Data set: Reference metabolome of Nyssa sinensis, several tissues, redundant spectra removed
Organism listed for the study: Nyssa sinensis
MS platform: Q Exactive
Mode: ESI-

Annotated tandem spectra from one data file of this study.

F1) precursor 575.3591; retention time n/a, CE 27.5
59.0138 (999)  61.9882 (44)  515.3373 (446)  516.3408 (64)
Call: Ion formula C33H51O8-; adduct and structure open. Estimated probability 0.98.

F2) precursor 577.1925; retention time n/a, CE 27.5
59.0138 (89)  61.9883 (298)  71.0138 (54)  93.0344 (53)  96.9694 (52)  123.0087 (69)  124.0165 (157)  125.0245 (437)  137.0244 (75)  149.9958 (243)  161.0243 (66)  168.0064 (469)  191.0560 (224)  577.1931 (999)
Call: Ion formula C28H33O13-; adduct and structure open. Estimated probability 0.95.

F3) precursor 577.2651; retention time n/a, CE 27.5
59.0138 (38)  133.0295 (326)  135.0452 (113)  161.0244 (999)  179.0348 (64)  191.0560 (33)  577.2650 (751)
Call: C30H41O11-; most likely C30H42O11 as [M-H]-. No structure assigned. Estimated probability 0.93.

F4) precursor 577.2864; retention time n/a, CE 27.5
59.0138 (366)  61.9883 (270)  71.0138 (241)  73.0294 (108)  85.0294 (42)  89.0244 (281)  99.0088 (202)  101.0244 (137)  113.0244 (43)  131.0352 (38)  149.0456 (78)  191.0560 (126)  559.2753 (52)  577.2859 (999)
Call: Ion formula C27H45O13-; adduct and structure open. Class: Prenol lipids. Estimated probability 0.99.

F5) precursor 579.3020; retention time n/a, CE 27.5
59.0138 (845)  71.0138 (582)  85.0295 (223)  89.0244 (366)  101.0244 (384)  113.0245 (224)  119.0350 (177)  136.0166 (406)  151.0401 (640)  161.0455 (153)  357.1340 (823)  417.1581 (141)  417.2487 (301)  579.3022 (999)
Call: Ion formula C27H47O13-; adduct and structure open. Estimated probability 1.00.

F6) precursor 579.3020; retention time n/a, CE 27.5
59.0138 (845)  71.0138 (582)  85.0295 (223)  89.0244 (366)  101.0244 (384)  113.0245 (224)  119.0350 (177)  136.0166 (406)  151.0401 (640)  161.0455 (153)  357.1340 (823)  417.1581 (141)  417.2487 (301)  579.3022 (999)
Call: Ion formula C27H47O13-; adduct and structure open. Estimated probability 1.00.

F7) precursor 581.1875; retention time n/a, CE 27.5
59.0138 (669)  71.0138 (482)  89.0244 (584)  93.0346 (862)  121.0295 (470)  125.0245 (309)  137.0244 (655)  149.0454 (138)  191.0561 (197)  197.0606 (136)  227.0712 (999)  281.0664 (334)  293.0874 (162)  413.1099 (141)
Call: C27H33O14-; most likely C25H30O12 as [M+CH3COO]-. No structure assigned. Estimated probability 0.70.

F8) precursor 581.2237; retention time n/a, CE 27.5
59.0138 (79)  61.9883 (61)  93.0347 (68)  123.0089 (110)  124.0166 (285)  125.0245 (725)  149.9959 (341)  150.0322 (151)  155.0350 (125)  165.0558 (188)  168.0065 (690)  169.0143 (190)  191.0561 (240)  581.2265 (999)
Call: C28H37O13-; most likely C28H38O13 as [M-H]-. No structure assigned. Estimated probability 0.76.

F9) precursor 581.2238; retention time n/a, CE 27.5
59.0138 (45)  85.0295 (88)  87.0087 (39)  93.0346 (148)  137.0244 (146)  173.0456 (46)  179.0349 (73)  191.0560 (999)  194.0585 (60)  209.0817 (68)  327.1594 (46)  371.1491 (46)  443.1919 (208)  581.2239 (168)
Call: C28H37O13-; most likely C28H38O13 as [M-H]-. No structure assigned. Estimated probability 0.95.

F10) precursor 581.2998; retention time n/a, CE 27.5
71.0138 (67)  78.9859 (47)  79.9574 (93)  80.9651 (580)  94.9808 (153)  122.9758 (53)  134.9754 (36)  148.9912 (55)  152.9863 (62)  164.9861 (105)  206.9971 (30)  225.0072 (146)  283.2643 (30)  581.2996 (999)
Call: C27H49O11S-; most likely C27H50O11S as [M-H]-. No structure assigned. Class: Glycerolipids. Estimated probability 0.99.

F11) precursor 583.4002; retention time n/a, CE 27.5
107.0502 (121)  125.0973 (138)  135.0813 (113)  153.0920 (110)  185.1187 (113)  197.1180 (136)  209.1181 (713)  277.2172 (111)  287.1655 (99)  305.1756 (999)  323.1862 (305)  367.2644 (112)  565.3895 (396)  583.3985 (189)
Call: C36H55O6-; most likely C36H56O6 as [M-H]-. No structure assigned. Estimated probability 0.92.

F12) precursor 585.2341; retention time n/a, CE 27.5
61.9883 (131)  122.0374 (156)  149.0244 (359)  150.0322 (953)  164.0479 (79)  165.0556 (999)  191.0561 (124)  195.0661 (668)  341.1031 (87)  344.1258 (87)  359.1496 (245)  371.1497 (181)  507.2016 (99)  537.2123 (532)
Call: Ion formula C31H37O11-; adduct and structure open. Estimated probability 0.98.

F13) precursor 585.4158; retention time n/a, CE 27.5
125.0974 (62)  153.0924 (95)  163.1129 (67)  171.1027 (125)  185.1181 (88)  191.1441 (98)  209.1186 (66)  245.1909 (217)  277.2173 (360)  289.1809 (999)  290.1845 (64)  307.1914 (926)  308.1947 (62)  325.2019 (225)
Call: Ion formula C36H57O6-; adduct and structure open. Estimated probability 0.94.

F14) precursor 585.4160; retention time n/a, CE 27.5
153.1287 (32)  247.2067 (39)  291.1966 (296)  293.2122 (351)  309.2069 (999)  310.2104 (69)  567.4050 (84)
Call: Ion formula C36H57O6-; adduct and structure open. Estimated probability 0.94.

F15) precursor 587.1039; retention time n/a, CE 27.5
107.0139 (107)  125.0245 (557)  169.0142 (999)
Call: C27H23O15-; most likely C27H24O15 as [M-H]-. No structure assigned. Estimated probability 1.00.

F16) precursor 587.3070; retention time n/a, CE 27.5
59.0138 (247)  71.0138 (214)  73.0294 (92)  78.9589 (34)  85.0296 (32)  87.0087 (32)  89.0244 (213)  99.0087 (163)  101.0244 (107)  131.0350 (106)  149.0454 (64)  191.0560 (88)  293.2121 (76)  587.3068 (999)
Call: C29H47O12-; most likely C29H48O12 as [M-H]-. No structure assigned. Estimated probability 0.98.

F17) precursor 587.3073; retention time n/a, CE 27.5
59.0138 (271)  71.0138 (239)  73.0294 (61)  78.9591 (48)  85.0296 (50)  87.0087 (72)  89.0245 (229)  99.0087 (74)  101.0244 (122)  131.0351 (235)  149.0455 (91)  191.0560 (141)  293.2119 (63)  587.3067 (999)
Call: C29H47O12-; most likely C29H48O12 as [M-H]-. No structure assigned. Estimated probability 0.97.

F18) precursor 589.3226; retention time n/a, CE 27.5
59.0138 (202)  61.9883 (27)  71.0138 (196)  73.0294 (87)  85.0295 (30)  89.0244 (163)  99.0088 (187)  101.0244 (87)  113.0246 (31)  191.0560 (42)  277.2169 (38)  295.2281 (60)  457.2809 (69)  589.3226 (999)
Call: Ion formula C29H49O12-; adduct and structure open. Estimated probability 1.00.

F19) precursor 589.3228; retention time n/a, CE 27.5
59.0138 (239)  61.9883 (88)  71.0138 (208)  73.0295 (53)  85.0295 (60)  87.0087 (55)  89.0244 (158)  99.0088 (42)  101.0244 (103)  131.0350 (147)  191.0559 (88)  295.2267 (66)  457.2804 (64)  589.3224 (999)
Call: Ion formula C29H49O12-; adduct and structure open. Estimated probability 1.00.

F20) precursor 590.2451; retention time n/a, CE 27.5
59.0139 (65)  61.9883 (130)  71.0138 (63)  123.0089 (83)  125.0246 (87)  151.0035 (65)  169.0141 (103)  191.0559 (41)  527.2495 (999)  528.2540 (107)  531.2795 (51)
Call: The ion is best explained as C26H40NO14-.

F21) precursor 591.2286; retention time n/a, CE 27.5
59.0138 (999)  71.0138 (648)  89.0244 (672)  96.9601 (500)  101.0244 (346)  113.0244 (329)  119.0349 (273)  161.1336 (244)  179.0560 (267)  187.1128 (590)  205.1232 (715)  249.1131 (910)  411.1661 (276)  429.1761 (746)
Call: C26H39O15-; most likely C26H40O15 as [M-H]-. No structure assigned. Estimated probability 0.99.

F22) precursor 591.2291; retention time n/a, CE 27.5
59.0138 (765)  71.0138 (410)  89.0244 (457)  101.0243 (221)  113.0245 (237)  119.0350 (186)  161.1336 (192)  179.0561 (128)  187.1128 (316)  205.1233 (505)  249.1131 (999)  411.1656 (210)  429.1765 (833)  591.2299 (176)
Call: Ion formula C26H39O15-; adduct and structure open. Estimated probability 0.99.

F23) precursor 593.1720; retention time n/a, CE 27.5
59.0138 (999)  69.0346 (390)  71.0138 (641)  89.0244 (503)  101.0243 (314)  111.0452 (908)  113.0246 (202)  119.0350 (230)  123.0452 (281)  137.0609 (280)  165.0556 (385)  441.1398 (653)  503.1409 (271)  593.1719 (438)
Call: C24H33O17-; most likely C24H34O17 as [M-H]-. No structure assigned. Estimated probability 0.90.

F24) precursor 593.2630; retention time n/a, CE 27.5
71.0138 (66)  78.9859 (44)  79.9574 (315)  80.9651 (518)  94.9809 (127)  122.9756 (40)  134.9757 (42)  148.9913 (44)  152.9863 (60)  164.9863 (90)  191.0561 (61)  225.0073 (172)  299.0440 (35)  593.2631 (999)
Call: C27H45O12S-; most likely C27H46O12S as [M-H]-. No structure assigned. Estimated probability 0.96.

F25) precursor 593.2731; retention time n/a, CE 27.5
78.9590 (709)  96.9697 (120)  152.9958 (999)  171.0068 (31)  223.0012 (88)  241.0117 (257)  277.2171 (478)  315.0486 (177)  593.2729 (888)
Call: lysophosphatidylinositol; LPI 18:3; C27H47O12P; [M-H]-.

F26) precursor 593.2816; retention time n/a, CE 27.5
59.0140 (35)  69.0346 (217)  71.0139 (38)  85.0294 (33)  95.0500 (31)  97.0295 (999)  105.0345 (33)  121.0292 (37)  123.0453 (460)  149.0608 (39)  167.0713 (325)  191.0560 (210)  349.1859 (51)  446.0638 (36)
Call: Ion formula probably C27H45O14-. Estimated probability 0.76.

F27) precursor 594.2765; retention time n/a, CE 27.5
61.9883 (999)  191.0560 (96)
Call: Precursor ion composition C26H44NO14-; no structure assigned.

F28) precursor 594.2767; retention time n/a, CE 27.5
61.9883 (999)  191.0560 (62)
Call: The ion is best explained as C26H44NO14-.

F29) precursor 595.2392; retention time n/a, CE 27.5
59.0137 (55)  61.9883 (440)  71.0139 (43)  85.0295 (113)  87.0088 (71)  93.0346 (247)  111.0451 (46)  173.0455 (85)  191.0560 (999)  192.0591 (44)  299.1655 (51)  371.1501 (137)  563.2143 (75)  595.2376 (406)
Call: Ion formula C29H39O13-; adduct and structure open. Estimated probability 0.97.

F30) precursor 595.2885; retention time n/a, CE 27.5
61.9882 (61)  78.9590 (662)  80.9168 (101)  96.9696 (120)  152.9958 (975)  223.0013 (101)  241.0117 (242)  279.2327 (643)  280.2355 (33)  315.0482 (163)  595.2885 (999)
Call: LPI 18:2, C27H49O12P, [M-H]-; lysophosphatidylinositol by its class-specific fragments.

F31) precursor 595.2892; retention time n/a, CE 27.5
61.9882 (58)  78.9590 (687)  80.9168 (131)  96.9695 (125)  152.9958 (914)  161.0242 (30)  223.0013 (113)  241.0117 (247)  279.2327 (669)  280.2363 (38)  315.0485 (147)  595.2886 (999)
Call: lysophosphatidylinositol; LPI 18:2; C27H49O12P; [M-H]-.

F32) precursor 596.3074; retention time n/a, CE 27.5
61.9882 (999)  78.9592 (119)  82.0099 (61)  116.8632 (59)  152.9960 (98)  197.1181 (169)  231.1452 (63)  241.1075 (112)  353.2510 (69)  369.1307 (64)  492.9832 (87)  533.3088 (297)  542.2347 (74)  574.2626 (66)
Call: Unassigned.

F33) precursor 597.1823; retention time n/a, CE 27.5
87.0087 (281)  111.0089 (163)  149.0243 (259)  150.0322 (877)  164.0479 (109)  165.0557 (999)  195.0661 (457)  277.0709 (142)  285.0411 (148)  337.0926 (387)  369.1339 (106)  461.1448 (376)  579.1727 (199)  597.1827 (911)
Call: Ion formula C27H33O15-; adduct and structure open. Estimated probability 0.95.
